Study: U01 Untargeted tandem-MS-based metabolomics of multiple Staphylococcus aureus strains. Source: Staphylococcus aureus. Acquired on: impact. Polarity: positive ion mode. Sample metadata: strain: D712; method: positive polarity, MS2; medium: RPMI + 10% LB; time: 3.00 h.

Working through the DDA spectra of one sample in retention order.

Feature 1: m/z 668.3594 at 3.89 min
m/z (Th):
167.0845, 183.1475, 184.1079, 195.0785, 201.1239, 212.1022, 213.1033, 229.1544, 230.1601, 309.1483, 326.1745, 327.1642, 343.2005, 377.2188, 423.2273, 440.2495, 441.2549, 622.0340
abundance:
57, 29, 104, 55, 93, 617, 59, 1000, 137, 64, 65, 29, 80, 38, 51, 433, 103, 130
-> Likely formula C30H49N7O10 ([M+H]+, ion C30H50N7O10+). Class: Peptidomimetics. Confidence 0.99.
Peak assignments: m/z 167.0845 C13H11+; m/z 184.1079 C8H14N3O2+; m/z 195.0785 C14H11O+; m/z 201.1239 C9H17N2O3+; m/z 212.1022 C9H14N3O3+; m/z 229.1544 C11H21N2O3+; m/z 343.2005 C20H27N2O3+

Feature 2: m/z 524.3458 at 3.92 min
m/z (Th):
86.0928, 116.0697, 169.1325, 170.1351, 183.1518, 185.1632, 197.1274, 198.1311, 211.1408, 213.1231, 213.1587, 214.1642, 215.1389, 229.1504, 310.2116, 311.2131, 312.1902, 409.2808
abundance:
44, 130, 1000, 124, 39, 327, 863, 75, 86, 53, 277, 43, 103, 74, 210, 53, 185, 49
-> Likely formula C26H45N5O6 ([M+H]+, ion C26H46N5O6+). Confidence 0.99.
Peak assignments: m/z 116.0697 C5H10NO2+; m/z 169.1325 C9H17N2O+; m/z 185.1632 C10H21N2O+; m/z 197.1274 C10H17N2O2+; m/z 211.1408 C6H19N4O4+; m/z 213.1231 C10H17N2O3+; m/z 213.1587 C11H21N2O2+; m/z 215.1389 C10H19N2O3+; m/z 310.2116 C16H28N3O3+; m/z 312.1902 C15H26N3O4+; m/z 409.2808 C21H37N4O4+
Candidates for C26H45N5O6 [M+H]+, with the chance of each: CC(C)CC(NC(=O)C(N)C(C)C)C(=O)N1CCCC1C(=O)NC(C(=O)N1CCCC1C(=O)O)C(C)C 0.45; CCC(C)C(NC(=O)C(N)C(C)C)C(=O)N1CCCC1C(=O)NC(C(=O)N1CCCC1C(=O)O)C(C)C (in silico) 0.05; none of these 0.50

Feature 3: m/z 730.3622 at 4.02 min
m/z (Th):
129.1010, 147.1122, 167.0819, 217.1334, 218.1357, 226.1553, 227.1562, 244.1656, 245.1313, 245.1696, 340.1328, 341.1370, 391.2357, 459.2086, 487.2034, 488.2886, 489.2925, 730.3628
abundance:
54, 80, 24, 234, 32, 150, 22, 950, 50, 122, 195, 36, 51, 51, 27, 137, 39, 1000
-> Likely formula C35H51N7O8S ([M+H]+, ion C35H52N7O8S+). Confidence 0.96.
Peak assignments: m/z 129.1010 C6H13N2O+; m/z 147.1122 C6H15N2O2+; m/z 217.1334 C13H17N2O+; m/z 730.3628 C35H52N7O8S+ precursor
Candidates for C35H51N7O8S [M+H]+, with the chance of each: CSCCC(NC(=O)C1CCC(=O)N1)C(=O)N1CCCC1C(=O)NC(Cc1ccccc1)C(=O)N1CCCC1C(=O)NC(CCCCN)C(=O)O (in silico) 0.23; none of these 0.77

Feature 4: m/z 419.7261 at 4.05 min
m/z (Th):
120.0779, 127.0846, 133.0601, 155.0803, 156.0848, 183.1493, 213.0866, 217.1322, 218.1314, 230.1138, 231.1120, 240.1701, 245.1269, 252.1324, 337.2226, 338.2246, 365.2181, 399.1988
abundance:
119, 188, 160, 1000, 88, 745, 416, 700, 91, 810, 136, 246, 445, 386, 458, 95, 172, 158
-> No annotation.

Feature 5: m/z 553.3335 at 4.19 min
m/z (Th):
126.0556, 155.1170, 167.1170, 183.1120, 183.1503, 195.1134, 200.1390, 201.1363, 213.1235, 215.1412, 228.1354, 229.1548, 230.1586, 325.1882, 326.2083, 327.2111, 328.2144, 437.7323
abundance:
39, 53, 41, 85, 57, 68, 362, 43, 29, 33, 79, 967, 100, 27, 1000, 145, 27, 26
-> Likely formula C26H44N6O7 ([M+H]+, ion C26H45N6O7+). Class: Polypeptides. Confidence 0.99.
Peak assignments: m/z 155.1170 C8H15N2O+; m/z 167.1170 C9H15N2O+; m/z 183.1120 C9H15N2O2+; m/z 195.1134 C10H15N2O2+; m/z 200.1390 C9H18N3O2+; m/z 201.1363 C13H17N2+; m/z 229.1548 C11H21N2O3+
Candidates for C26H44N6O7 [M+H]+, with the chance of each: CCC(C)C(NC(=O)C(N)CC(N)=O)C(=O)N1CCCC1C(=O)N1CCCC1C(=O)NC(CC(C)C)C(=O)O 0.30; CCC(C)C(NC(=O)C1CCCN1C(=O)C1CCCN1C(=O)C(NC(=O)C(N)CC(N)=O)C(C)CC)C(=O)O (in silico) 0.08; none of these 0.62

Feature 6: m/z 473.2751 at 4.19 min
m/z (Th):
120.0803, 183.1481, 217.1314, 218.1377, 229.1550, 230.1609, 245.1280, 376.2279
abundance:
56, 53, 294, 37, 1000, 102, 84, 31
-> Likely formula C25H36N4O5 ([M+H]+, ion C25H37N4O5+). Confidence 1.00.
Peak assignments: m/z 120.0803 C8H10N+; m/z 183.1481 C10H19N2O+; m/z 217.1314 C13H17N2O+; m/z 229.1550 C11H21N2O3+; m/z 245.1280 C14H17N2O2+
Candidates for C25H36N4O5 [M+H]+, with the chance of each: CCC(C)C(NC(=O)C1CCCN1C(=O)C(Cc1ccccc1)NC(=O)C1CCCN1)C(=O)O (in silico) 0.19; CC(C)CC(NC(=O)C1CCCN1C(=O)C(Cc1ccccc1)NC(=O)C1CCCN1)C(=O)O (in silico) 0.03; none of these 0.78

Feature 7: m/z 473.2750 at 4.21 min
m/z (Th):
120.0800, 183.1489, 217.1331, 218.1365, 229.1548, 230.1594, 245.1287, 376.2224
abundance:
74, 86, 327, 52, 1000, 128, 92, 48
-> Likely formula C25H36N4O5 ([M+H]+, ion C25H37N4O5+). Class: Polypeptides. Confidence 1.00.
Peak assignments: m/z 120.0800 C8H10N+; m/z 183.1489 C10H19N2O+; m/z 217.1331 C13H17N2O+; m/z 229.1548 C11H21N2O3+; m/z 245.1287 C14H17N2O2+; m/z 376.2224 C20H30N3O4+ (loss of C5H7NO)
Candidates for C25H36N4O5 [M+H]+, with the chance of each: CCC(C)C(NC(=O)C1CCCN1C(=O)C(Cc1ccccc1)NC(=O)C1CCCN1)C(=O)O (in silico) 0.19; CC(C)CC(NC(=O)C1CCCN1C(=O)C(Cc1ccccc1)NC(=O)C1CCCN1)C(=O)O (in silico) 0.03; none of these 0.78

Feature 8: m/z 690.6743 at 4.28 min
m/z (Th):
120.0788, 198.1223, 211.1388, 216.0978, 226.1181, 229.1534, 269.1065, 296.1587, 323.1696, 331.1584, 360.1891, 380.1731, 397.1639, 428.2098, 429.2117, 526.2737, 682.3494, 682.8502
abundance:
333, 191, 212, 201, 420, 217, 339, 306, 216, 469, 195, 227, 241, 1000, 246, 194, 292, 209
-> No annotation.

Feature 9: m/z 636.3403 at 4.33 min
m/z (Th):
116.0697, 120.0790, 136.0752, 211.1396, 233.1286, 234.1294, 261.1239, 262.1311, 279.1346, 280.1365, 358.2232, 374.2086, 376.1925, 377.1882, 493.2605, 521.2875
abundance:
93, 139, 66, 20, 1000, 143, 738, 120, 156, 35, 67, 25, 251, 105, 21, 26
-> Likely formula C34H45N5O7 ([M+H]+, ion C34H46N5O7+). Confidence 0.99.
Peak assignments: m/z 116.0697 C5H10NO2+; m/z 120.0790 C8H10N+; m/z 136.0752 C8H10NO+; m/z 233.1286 C13H17N2O2+; m/z 262.1311 C17H16N3+
Candidates for C34H45N5O7 [M+H]+, with the chance of each: CCC(C)C(NC(=O)C(N)Cc1ccccc1)C(=O)N1CCCC1C(=O)NC(Cc1ccc(O)cc1)C(=O)N1CCCC1C(=O)O (in silico) 0.06; CC(C)CC(NC(=O)C(N)Cc1ccccc1)C(=O)N1CCCC1C(=O)NC(Cc1ccc(O)cc1)C(=O)N1CCCC1C(=O)O (in silico) 0.04; none of these 0.90

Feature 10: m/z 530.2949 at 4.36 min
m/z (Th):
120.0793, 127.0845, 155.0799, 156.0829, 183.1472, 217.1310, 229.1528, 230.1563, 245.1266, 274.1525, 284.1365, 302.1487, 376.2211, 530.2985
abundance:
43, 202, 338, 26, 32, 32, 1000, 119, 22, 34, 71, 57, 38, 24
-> Likely formula C27H39N5O6 ([M+H]+, ion C27H40N5O6+). Class: Polypeptides. Confidence 0.98.
Peak assignments: m/z 120.0793 C8H10N+; m/z 155.0799 C7H11N2O2+; m/z 229.1528 C11H21N2O3+; m/z 284.1365 C16H18N3O2+; m/z 302.1487 C16H20N3O3+; m/z 530.2985 C27H40N5O6+ precursor
Candidates for C27H39N5O6 [M+H]+, with the chance of each: CCC(C)C(NC(=O)C1CCCN1C(=O)C(Cc1ccccc1)NC(=O)C1CCCN1C(=O)CN)C(=O)O 0.49; CC(C)CC(NC(=O)C1CCCN1C(=O)C(Cc1ccccc1)NC(=O)C1CCCN1C(=O)CN)C(=O)O 0.21; none of these 0.30

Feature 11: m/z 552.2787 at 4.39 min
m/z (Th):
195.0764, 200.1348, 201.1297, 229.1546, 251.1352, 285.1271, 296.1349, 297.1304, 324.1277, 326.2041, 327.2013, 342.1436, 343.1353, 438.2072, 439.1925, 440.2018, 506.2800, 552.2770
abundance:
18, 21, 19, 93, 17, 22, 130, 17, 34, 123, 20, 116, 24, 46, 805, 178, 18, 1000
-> Likely formula C27H39N5O6 ([M+Na]+, ion C27H39N5NaO6+). Confidence 0.97.
Peak assignments: m/z 438.2072 C21H29N5NaO4+; m/z 552.2770 C27H39N5NaO6+ precursor
Candidates for C27H39N5O6 [M+Na]+, with the chance of each: CCC(C)C(NC(=O)C1CCCN1C(=O)C(Cc1ccccc1)NC(=O)C1CCCN1C(=O)CN)C(=O)O 0.48; CC(C)CC(NC(=O)C1CCCN1C(=O)C(Cc1ccccc1)NC(=O)C1CCCN1C(=O)CN)C(=O)O 0.11; none of these 0.41

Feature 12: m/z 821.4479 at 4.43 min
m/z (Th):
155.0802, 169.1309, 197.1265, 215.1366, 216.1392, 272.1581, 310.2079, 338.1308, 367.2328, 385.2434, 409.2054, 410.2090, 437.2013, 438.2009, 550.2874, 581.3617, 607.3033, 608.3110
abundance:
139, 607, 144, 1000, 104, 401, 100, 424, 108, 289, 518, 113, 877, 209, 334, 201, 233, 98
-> Likely formula C38H60N8O12 ([M+H]+, ion C38H61N8O12+). Class: Polypeptides. Confidence 0.93.
Peak assignments: m/z 155.0802 C7H11N2O2+; m/z 272.1581 C12H22N3O4+; m/z 310.2079 C11H28N5O5+
Candidates for C38H60N8O12 [M+H]+, with the chance of each: CC(C)CC(NC(=O)C(NC(=O)C1CCCN1C(=O)C(CCC(=O)O)NC(=O)C1CCC(=O)N1)C(C)C)C(=O)NCC(=O)N1CCCC1C(=O)NC(C(=O)O)C(C)C (in silico) 0.20; none of these 0.80

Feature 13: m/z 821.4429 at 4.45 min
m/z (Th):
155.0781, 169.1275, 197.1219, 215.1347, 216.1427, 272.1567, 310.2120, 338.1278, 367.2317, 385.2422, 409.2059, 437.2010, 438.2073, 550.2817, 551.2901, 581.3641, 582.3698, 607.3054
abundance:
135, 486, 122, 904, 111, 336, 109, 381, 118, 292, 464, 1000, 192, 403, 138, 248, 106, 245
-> Likely formula C38H60N8O12 ([M+H]+, ion C38H61N8O12+). Confidence 0.93.
Peak assignments: m/z 272.1567 C7H22N5O6+; m/z 310.2120 C16H28N3O3+
Candidates for C38H60N8O12 [M+H]+, with the chance of each: CC(C)CC(NC(=O)C(NC(=O)C1CCCN1C(=O)C(CCC(=O)O)NC(=O)C1CCC(=O)N1)C(C)C)C(=O)NCC(=O)N1CCCC1C(=O)NC(C(=O)O)C(C)C (in silico) 0.20; none of these 0.80

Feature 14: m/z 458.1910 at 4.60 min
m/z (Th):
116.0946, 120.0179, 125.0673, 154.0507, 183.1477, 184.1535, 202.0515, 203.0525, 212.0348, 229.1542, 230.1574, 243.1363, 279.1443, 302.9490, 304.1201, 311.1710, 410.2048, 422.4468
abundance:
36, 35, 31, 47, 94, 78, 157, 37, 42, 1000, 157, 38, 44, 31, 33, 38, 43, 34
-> No confident match or formula.

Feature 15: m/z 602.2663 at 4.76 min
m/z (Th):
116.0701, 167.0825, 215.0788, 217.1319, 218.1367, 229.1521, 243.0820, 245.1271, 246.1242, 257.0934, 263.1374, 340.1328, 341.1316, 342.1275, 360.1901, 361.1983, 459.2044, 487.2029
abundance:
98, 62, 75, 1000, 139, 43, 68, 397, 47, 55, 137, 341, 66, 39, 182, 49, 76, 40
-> Likely formula C29H39N5O7S ([M+H]+, ion C29H40N5O7S+). Confidence 0.96.
Peak assignments: m/z 116.0701 C5H10NO2+; m/z 217.1319 C13H17N2O+; m/z 243.0820 C15H15OS+; m/z 245.1271 C14H17N2O2+; m/z 263.1374 C14H19N2O3+
Candidates for C29H39N5O7S [M+H]+, with the chance of each: CSCCC(NC(=O)C1CCC(=O)N1)C(=O)N1CCCC1C(=O)NC(Cc1ccccc1)C(=O)N1CCCC1C(=O)O (in silico) 0.22; none of these 0.78

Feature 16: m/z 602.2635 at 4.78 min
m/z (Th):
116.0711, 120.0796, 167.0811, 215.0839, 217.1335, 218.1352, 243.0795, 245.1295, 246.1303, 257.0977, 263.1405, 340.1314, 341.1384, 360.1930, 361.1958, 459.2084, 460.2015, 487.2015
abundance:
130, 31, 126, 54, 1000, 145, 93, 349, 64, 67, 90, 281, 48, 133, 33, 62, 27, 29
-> Likely formula C29H39N5O7S ([M+H]+, ion C29H40N5O7S+). Confidence 0.98.
Peak assignments: m/z 116.0711 C5H10NO2+; m/z 167.0811 C8H11N2O2+; m/z 217.1335 C13H17N2O+; m/z 257.0977 C16H17OS+; m/z 340.1314 C15H22N3O4S+
Candidates for C29H39N5O7S [M+H]+, with the chance of each: CSCCC(NC(=O)C1CCC(=O)N1)C(=O)N1CCCC1C(=O)NC(Cc1ccccc1)C(=O)N1CCCC1C(=O)O (in silico) 0.22; none of these 0.78

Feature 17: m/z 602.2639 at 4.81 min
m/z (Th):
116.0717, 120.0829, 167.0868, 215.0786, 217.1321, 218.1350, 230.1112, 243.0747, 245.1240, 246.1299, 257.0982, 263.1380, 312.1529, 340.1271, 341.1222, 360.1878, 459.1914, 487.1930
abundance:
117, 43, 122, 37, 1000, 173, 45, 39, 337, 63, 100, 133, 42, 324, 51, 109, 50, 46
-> Likely formula C29H39N5O7S ([M+H]+, ion C29H40N5O7S+). Confidence 0.94.
Peak assignments: m/z 120.0829 C5H14NS+; m/z 167.0868 C10H15S+; m/z 217.1321 C13H17N2O+; m/z 245.1240 C9H17N4O4+; m/z 257.0982 C16H17OS+; m/z 263.1380 C14H19N2O3+; m/z 341.1222 C17H17N4O4+; m/z 487.1930 C27H27N4O5+
Candidates for C29H39N5O7S [M+H]+, with the chance of each: CSCCC(NC(=O)C1CCC(=O)N1)C(=O)N1CCCC1C(=O)NC(Cc1ccccc1)C(=O)N1CCCC1C(=O)O (in silico) 0.22; none of these 0.78

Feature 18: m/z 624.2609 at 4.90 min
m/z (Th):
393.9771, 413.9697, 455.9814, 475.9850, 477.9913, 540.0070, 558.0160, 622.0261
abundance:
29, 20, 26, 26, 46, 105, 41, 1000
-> Unknown.

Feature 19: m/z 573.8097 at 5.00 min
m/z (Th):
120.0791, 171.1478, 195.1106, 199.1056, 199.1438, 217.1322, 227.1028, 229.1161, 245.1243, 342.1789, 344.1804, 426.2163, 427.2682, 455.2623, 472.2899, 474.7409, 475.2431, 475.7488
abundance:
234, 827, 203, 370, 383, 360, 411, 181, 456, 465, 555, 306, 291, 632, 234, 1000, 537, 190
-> Unknown.

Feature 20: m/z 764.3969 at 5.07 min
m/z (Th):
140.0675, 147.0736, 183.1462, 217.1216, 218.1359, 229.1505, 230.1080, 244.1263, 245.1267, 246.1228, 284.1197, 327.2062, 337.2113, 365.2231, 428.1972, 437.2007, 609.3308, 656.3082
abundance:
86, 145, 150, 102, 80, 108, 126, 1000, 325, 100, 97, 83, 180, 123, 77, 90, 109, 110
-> Unassigned.

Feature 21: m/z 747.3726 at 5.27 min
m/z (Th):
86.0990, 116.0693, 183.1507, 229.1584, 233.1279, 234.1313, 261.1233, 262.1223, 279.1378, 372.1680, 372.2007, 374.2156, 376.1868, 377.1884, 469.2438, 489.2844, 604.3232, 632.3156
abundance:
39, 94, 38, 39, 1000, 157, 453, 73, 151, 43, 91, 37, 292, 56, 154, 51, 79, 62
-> Likely formula C39H50N6O9 ([M+H]+, ion C39H51N6O9+). Class: Polypeptides. Confidence 0.92.
Peak assignments: m/z 116.0693 C5H10NO2+; m/z 233.1279 C13H17N2O2+; m/z 261.1233 C14H17N2O3+; m/z 262.1223 C18H16NO+

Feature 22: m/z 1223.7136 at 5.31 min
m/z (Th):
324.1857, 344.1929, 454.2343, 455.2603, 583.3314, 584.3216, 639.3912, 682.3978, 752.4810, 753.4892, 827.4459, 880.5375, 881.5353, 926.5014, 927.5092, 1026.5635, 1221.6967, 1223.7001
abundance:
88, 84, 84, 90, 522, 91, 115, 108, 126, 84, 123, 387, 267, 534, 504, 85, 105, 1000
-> Unknown.

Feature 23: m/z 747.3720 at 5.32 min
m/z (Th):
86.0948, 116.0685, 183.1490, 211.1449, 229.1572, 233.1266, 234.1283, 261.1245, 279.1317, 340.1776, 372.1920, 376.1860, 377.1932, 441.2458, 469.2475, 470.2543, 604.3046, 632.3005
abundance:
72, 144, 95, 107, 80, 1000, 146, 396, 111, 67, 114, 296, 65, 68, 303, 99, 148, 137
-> Likely formula C39H50N6O9 ([M+H]+, ion C39H51N6O9+). Class: Polypeptides. Confidence 0.92.
Peak assignments: m/z 86.0948 C5H12N+; m/z 183.1490 C10H19N2O+; m/z 211.1449 C11H19N2O2+; m/z 229.1572 C16H21O+; m/z 233.1266 C13H17N2O2+; m/z 469.2475 C30H33N2O3+; m/z 632.3005 C34H42N5O7+

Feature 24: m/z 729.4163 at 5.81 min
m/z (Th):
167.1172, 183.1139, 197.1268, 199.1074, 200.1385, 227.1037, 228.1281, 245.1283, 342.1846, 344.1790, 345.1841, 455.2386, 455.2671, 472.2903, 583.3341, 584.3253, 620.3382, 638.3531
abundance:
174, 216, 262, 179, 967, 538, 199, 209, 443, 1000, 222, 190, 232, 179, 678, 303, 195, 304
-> Unassigned.

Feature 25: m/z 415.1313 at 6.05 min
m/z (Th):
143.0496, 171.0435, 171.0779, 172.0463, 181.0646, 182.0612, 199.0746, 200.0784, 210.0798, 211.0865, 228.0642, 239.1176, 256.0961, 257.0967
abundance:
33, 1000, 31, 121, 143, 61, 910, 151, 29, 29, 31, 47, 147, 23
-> [M+H]+, C21H22N2O5S, CCOc1ccc2ccccc2c1C(=O)NC1C(=O)N2C1SC(C)(C)C2C(=O)O, nafcillin [level 2].
Peak assignments: m/z 143.0496 C10H7O+; m/z 182.0612 C9H12NOS+; m/z 210.0798 C7H16NO4S+; m/z 211.0865 C13H11N2O+; m/z 239.1176 C15H15N2O+; m/z 256.0961 C15H14NO3+
